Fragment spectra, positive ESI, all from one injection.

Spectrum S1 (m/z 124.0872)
77.8791/1,83.0602/2 C4H7N2+,122.0953/1,124.0872/100 C6H10N3+ (precursor)
Call: The ion is C6H10N3+. (p = 0.92). Eluted at 713 s.

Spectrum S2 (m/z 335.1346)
81.9419/14,85.0638/19 C5H9O+,97.0294/16 C5H5O2+,103.0381/11 C4H7O3+,112.0849/16,145.0507/12 C6H9O4+,147.0343/11,150.0262/14,150.0671/19,153.0916/22 C9H13O2+,177.0909/17 C11H13O2+,189.0556/10 C11H9O3+,195.1025/100 C11H15O3+,196.1077/22,213.1161/10,279.0541/11,299.1133/34 C14H19O7+,318.1762/11
Call: The ion is C14H23O9+. Another ion of the same compound would help confirm this. (p = 0.94). Eluted at 124 s.

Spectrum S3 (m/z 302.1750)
133.0291/10 C8H5O2+,135.0430/21 C8H7O2+,145.0637/6 C10H9O+,151.0423/8,175.0764/5 C11H11O2+,178.0497/100 C9H8NO3+,179.0518/18,189.0937/9,192.0668/16 C10H10NO3+,197.0794/6,206.0818/5 C11H12NO3+,220.0983/15 C12H14NO3+,228.1029/7 C14H14NO2+,234.1129/10 C13H16NO3+,246.1115/10 C14H16NO3+,257.1544/23 C17H21O2+,259.0951/5,302.1748/85 C18H24NO3+ (precursor)
Call: C18H24NO3+; most likely C18H23NO3 as [M+H]+. No structure assigned. (p = 0.95). Eluted at 403 s.

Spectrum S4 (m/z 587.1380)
283.0588/8,313.0725/11,337.0688/5,369.0303/9,387.0374/12 C18H11O10+,397.0926/4,399.0364/4 C19H11O10+,405.0502/11,417.0471/10 C19H13O11+,437.0834/20,438.0914/6,455.0954/34 C21H20NaO10+,456.0974/9,518.1078/6,584.1302/18,584.6345/15,585.1392/6,587.1397/100 C26H28NaO14+ (precursor)
Call: C26H28NaO14+; most likely C26H28O14 as [M+Na]+. No structure assigned. (p = 0.97). Eluted at 137 s.

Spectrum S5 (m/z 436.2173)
85.0281/13 C4H5O2+,93.0721/16,97.0267/9,107.0881/17,113.0975/9,127.0397/14 C6H7O3+,135.1163/100 C10H15+,136.1239/9,145.0489/17 C6H9O4+,153.1256/12,169.1223/14 C10H17O2+,177.0545/9 C10H9O3+,231.0361/11 C5H11O10+,273.0768/19,289.0454/9,297.1269/11,321.1756/10,401.1792/13 C19H29O9+
Call: C19H34NO10+; most likely C19H30O10 as [M+NH4]+. No structure assigned. (p = 0.96). Eluted at 164 s.

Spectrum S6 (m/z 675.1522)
127.0007/2 C3H4NaO4+,182.0811/3,207.0655/5 C11H11O4+,245.1137/4 C13H18NaO3+,269.1156/2,329.0825/16,347.0712/5,349.1251/18,350.1300/5,353.0242/12,354.0380/4,368.0521/4,369.0621/3,417.2727/2,497.1818/2,613.1573/2 C28H30NaO14+,614.1536/2,675.1552/100 C29H32NaO17+ (precursor)
Call: C29H32NaO17+; most likely C29H32O17 as [M+Na]+. No structure assigned. (p = 0.97). Eluted at 178 s.
Chance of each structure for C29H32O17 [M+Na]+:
  COc1cc(-c2oc3c(OC)c(O)cc(O)c3c(=O)c2OC2OC(COC(=O)CC(C)(O)CC(=O)O)C(O)C(O)C2O)ccc1O (42%)
  COc1cc(-c2oc3cc(O)c(OC)c(O)c3c(=O)c2OC2OC(COC(=O)CC(C)(O)CC(=O)O)C(O)C(O)C2O)ccc1O (in silico) (3%)
  none of these (55%)

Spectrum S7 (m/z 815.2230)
127.0380/8 C6H7O3+,145.0504/7 C6H9O4+,307.1029/4 C12H19O9+,347.0765/100 C17H15O8+,348.0815/14,349.0822/6,389.0916/5 C12H21O14+,653.1682/21 C29H33O17+,654.1829/5
Call: C35H43O22+; most likely C35H42O22 as [M+H]+. No structure assigned. (p = 0.92). Eluted at 151 s.
Chance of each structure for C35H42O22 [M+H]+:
  COc1cc(-c2oc3c(OC)c(O)cc(O)c3c(=O)c2OC2OC(COC(=O)CC(C)(O)CC(=O)OC3OC(CO)C(O)C(O)C3O)C(O)C(O)C2O)ccc1O (16%)
  none of these (84%)

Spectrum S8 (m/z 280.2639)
81.0699/9 C6H9+,83.0857/8 C6H11+,95.0859/9 C7H11+,97.1018/4 C7H13+,109.1017/7 C8H13+,114.0924/5 C6H12NO+,123.1184/5,128.1075/4 C7H14NO+,133.1003/6 C10H13+,137.1329/5 C10H17+,156.1379/4 C9H18NO+,165.1632/6 C12H21+,179.1806/5 C13H23+,245.2269/25 C18H29+,246.2298/5,263.2379/55 C18H31O+,264.2391/9,280.2637/100 C18H34NO+ (precursor)
Call: The ion is C18H34NO+. (p = 1.00). Eluted at 521 s.

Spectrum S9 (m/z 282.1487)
103.0535/4 C8H7+,107.0863/5 C8H11+,121.0661/56 C8H9O+,131.0489/77 C9H7O+,132.0553/10,150.0827/4,155.0858/5 C12H11+,157.1022/7 C12H13+,162.0892/5,213.0514/5,265.2604/6,282.1497/100 C18H20NO2+ (precursor)
Call: The ion is C18H20NO2+. Class: Cinnamic acids and derivatives. (p = 1.00). Eluted at 271 s.

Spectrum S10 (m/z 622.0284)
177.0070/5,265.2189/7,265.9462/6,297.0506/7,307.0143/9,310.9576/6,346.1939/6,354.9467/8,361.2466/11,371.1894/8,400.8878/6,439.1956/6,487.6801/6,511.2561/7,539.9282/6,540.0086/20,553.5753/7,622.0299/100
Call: Unassigned. Eluted at 460 s.

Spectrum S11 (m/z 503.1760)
119.0504/7,147.0438/9 C9H7O2+,175.0385/20 C10H7O3+,207.0655/100 C11H11O4+,208.0687/9,351.1112/6 C10H23O13+,369.1198/15 C17H21O9+
Call: C22H31O13+; most likely C22H30O13 as [M+H]+. No structure assigned. Class: Fatty Acyls. (p = 0.97). Eluted at 146 s.

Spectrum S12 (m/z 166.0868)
87.0436/4 C4H7O2+,103.0522/6,107.0467/5,116.9867/5,118.9455/6,120.0813/78 C8H10N+,121.0648/6 C8H9O+,125.9860/16,131.0511/10,136.9529/9,137.0556/5,143.9665/6,143.9968/11,147.1136/5,150.0916/5,166.0854/100 C9H12NO2+ (precursor)
Call: C9H12NO2+; most likely C9H11NO2 as [M+H]+. No structure assigned. (p = 0.95). Eluted at 40 s.
Chance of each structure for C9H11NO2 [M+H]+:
  Phenylalanine, NC(Cc1ccccc1)C(=O)O (34%)
  2,3,5,6-tetrahydro-1H-indole-2-carboxylic acid, O=C(O)C1CC2=CCCC=C2N1 (5%)
  none of these (61%)

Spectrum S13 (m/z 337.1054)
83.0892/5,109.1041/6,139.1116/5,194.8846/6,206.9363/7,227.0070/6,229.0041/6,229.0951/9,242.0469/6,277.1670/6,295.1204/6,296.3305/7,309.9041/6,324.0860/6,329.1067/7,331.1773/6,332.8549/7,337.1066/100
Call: Not annotated. Eluted at 485 s.

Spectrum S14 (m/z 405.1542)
183.0279/15 C8H7O5+,191.0709/4 C11H11O3+,208.0369/4,211.0243/21 C9H7O6+,212.0276/5,226.0476/20,229.0364/6,241.0711/100 C11H13O6+,242.0736/9,373.0913/16,374.0961/6,403.1398/54,405.1528/53 C21H25O8+ (precursor)
Call: C21H25O8+; most likely C21H24O8 as [M+H]+. No structure assigned. (p = 0.96). Eluted at 307 s.
Chance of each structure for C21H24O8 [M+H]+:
  Citromitin, COc1ccc(C2CC(=O)c3c(OC)c(OC)c(OC)c(OC)c3O2)cc1OC (41%)
  COc1c(C)cc(C2CC(=O)c3c(OC)c(OC)c(OC)c(OC)c3O2)cc1O (5%)
  COc1ccc(C=CC(=O)c2c(O)c(OC)c(OC)c(OC)c2OC)cc1OC (5%)
  none of these (49%)

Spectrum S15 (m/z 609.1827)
147.0446/10 C9H7O2+,153.0178/7 C7H5O4+,171.0275/4 C7H7O5+,175.0372/15 C10H7O3+,177.0524/5,207.0656/100 C11H11O4+,208.0681/14,301.0715/30 C16H13O6+,302.0725/8,303.0854/35 C16H15O6+,304.0945/7,349.1428/4 C22H21O4+,369.1219/10,607.1630/9
Call: The ion is C28H33O15+. (p = 0.97). Eluted at 202 s.

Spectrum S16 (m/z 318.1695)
104.9327/5,107.0899/6,111.1159/6 C8H15+,131.9281/6,149.0228/32 C8H5O3+,150.0618/10,164.0491/7,167.0399/8,177.0436/21,190.0533/10,194.0449/100 C9H8NO4+,208.0598/14 C10H10NO4+,220.0632/8,228.9346/7,230.0627/6,298.0916/5,316.1766/5,318.1717/17 C18H24NO4+ (precursor)
Call: The ion is C18H24NO4+. (p = 0.92). Eluted at 432 s.

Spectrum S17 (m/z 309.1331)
95.0117/16 C5H3O2+,95.0865/12 C7H11+,105.0678/20,119.0854/21 C9H11+,121.0651/10 C8H9O+,121.1017/19 C9H13+,123.0428/38 C7H7O2+,144.0967/12,145.0661/20,149.0626/17,159.1169/61 C12H15+,161.1283/13,163.0759/22 C10H11O2+,177.1273/25 C12H17O+,187.1193/12,195.1335/12,205.1218/100 C13H17O2+,223.1335/17 C13H19O3+
Call: The ion is C16H21O6+. (p = 0.97). Eluted at 111 s.

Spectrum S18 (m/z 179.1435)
83.0698/4,95.0861/11 C7H11+,99.0807/12 C6H11O+,105.0739/6,107.0809/3,111.0838/3,117.0500/3,119.0846/8 C9H11+,121.1050/3,133.1018/9 C10H13+,135.1161/13 C10H15+,138.0383/3,151.1425/3,161.1334/19 C12H17+,162.1413/3,179.1424/100 C12H19O+ (precursor)
Call: The ion is C12H19O+. (p = 0.99). Eluted at 261 s.

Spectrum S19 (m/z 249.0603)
81.0347/34 C5H5O+,85.0273/90 C4H5O2+,87.0086/28 C3H3O3+,97.0259/19,99.0428/36 C5H7O2+,105.0169/26 C3H5O4+,109.0288/44 C6H5O2+,120.0832/28,127.0388/100 C6H7O3+,128.0393/31,145.0515/17,159.0292/64 C6H7O5+,163.0654/19,203.1476/29,206.0768/17,213.0402/18 C9H9O6+,231.0494/50 C9H11O7+,249.0630/32 C9H13O8+ (precursor)
Call: The ion is C9H13O8+. May be an in-source fragment. (p = 0.95). Eluted at 122 s.

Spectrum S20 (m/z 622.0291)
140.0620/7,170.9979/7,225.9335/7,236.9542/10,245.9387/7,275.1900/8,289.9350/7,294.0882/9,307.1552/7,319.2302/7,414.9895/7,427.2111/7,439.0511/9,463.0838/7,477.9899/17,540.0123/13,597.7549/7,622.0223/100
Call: Unassigned. Eluted at 371 s.

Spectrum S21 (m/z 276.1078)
85.0665/7,102.0930/13,130.0866/5 C6H12NO2+,144.1020/100 C7H14NO2+,145.1042/5,148.0971/9 C6H14NO3+,172.0987/8,190.1077/26 C8H16NO4+,234.1009/5,240.0842/9 C11H14NO5+,258.0991/7 C11H16NO6+,276.1075/47 C11H18NO7+ (precursor)
Call: The ion is C11H18NO7+. Class: Carboxylic acids and derivatives. (p = 1.00). Eluted at 79 s.

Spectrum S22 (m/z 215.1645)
81.0693/43 C6H9+,83.0862/30 C6H11+,95.0853/89 C7H11+,99.0791/25 C6H11O+,105.0704/11 C8H9+,112.0865/14,119.0851/16 C9H11+,123.1226/12,133.0971/20,135.1185/34,137.1342/30,161.1328/100 C12H17+,179.1432/67 C12H19O+,180.1464/19,184.0459/17,193.0571/12,197.1532/96 C12H21O2+,215.1633/16 C12H23O3+ (precursor)
Call: C12H23O3+; most likely C12H22O3 as [M+H]+. No structure assigned. (p = 0.94). Eluted at 262 s.

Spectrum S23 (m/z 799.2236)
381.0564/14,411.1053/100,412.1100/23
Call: The ion is C40H40NaO16+. Class: Flavonoids. (p = 0.98). Eluted at 275 s.

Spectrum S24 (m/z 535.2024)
157.0408/4,175.0401/24 C10H7O3+,176.0383/5,207.0293/5 C10H7O5+,207.0658/100 C11H11O4+,208.0668/11,245.0362/5,259.0965/9 C15H15O4+,260.0836/4,291.0306/5,369.1151/9 C17H21O9+,532.2301/10,533.2451/4
Call: The ion is C23H35O14+. (p = 0.90). Eluted at 120 s.

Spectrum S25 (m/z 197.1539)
81.0683/12 C6H9+,83.0844/10 C6H11+,95.0853/21 C7H11+,97.0649/11 C6H9O+,97.1004/11 C7H13+,105.0717/7,109.1022/7 C8H13+,119.0884/9,129.0917/5 C7H13O2+,133.1010/6 C10H13+,135.1156/20 C10H15+,137.1340/17,161.1328/47 C12H17+,172.9768/5,179.1077/9,179.1425/100 C12H19O+,182.0508/16,197.1541/84 C12H21O2+ (precursor)
Call: The ion is C12H21O2+. (p = 1.00) Possibly an in-source product of S22. Eluted at 261 s.

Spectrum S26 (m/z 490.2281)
85.0281/7 C4H5O2+,119.0853/9 C9H11+,121.1032/5,123.1176/11 C9H15+,145.0498/5 C6H9O4+,147.1168/38 C11H15+,148.1199/6,151.0756/6 C9H11O2+,163.1133/7,165.1260/5 C11H17O+,189.1276/94 C13H17O+,190.1286/8,207.1393/100 C13H19O2+,208.1408/13,225.1496/40 C13H21O3+,226.1520/7,259.0972/12 C15H15O4+,289.0534/8 C11H13O9+
Call: C22H36NO11+; most likely C22H32O11 as [M+NH4]+. No structure assigned. (p = 0.98). Eluted at 132 s.

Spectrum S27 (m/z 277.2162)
79.0553/10 C6H7+,81.0730/5,93.0700/32 C7H9+,107.0849/5 C8H11+,112.0490/4,121.0997/19 C9H13+,125.0984/6,133.0990/10,135.1165/11 C10H15+,147.1378/5 C8H19O2+,149.0925/5,149.1325/13 C11H17+,173.0426/5,197.8665/4,234.0881/5,235.1710/9 C15H23O2+,257.0680/8,277.2160/100 C18H29O2+ (precursor)
Call: The ion is C18H29O2+. (p = 1.00). Eluted at 410 s.

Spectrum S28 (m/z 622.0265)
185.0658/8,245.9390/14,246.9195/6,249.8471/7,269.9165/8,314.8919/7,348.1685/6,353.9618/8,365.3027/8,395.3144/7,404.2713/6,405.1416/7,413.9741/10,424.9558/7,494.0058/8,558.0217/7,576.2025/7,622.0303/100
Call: Not annotated. Eluted at 458 s.

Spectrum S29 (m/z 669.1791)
175.0392/9 C10H7O3+,207.0642/27 C11H11O4+,208.0691/6,233.1162/5 C14H17O3+,251.1193/5,286.0468/9,301.0705/100 C16H13O6+,302.0745/18,303.0715/4 C12H15O9+,345.2401/5,361.0909/21 C18H17O8+,369.1161/5 C17H21O9+,413.1808/6,669.1827/41 C33H33O15+ (precursor)
Call: C33H33O15+; most likely C33H32O15 as [M+H]+. No structure assigned. (p = 0.92). Eluted at 221 s.
Chance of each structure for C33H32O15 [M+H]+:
  COc1cc(-c2cc(=O)c3c(O)cc(OC4OC(COC(=O)C=Cc5cc(OC)c(O)c(OC)c5)C(O)C(O)C4O)cc3o2)ccc1O (in silico) (15%)
  COc1cc(C=CC(=O)OCC2OC(Oc3cc4oc(-c5ccc(O)cc5)cc(=O)c4c(O)c3OC)C(O)C(O)C2O)cc(OC)c1O (7%)
  none of these (78%)

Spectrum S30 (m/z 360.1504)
85.0284/44 C4H5O2+,86.0319/9,86.0974/20,97.0234/9,99.0474/8,127.0399/100 C6H7O3+,132.1015/63,145.0493/54 C6H9O4+,150.0917/21 C9H12NO+,163.0618/81,168.1032/16,180.0857/15 C6H14NO5+,229.0839/19,238.1090/10,259.0695/12,259.0967/11,287.0617/9 C8H15O11+,325.1135/24 C12H21O10+
Call: The ion is C12H26NO11+. (p = 1.00). Eluted at 22 s.

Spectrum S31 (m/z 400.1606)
99.0437/4 C5H7O2+,109.0301/3,121.0251/2,121.0654/48 C8H9O+,122.0673/3,127.0377/6 C6H7O3+,145.0496/3 C6H9O4+,152.1066/19 C9H14NO+,187.0616/3,220.9946/2,239.0184/3 C10H7O7+,314.1592/10 C15H24NO6+,342.9708/2,356.1708/7 C17H26NO7+,368.9299/2,398.0799/2,400.1602/100 C18H26NO9+ (precursor)
Call: C18H26NO9+; most likely C18H25NO9 as [M+H]+. No structure assigned. Class: Organooxygen compounds. (p = 0.95). Eluted at 69 s.
Chance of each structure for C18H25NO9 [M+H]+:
  CNCCc1ccc(OC2OC(COC(=O)CC(=O)O)C(O)C(O)C2O)cc1 (in silico) (22%)
  none of these (78%)

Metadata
Source: Citrus sinensis
Instrument: maXis 4G
Preparation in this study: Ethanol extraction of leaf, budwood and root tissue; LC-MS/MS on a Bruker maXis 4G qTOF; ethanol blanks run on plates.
Extract: ethanol
Material: Leaf
Strain: Valencia scion
Genotype: rootstock Swingle
Setting: orchard grove
Health: Sick
Disease rating: 4
Study: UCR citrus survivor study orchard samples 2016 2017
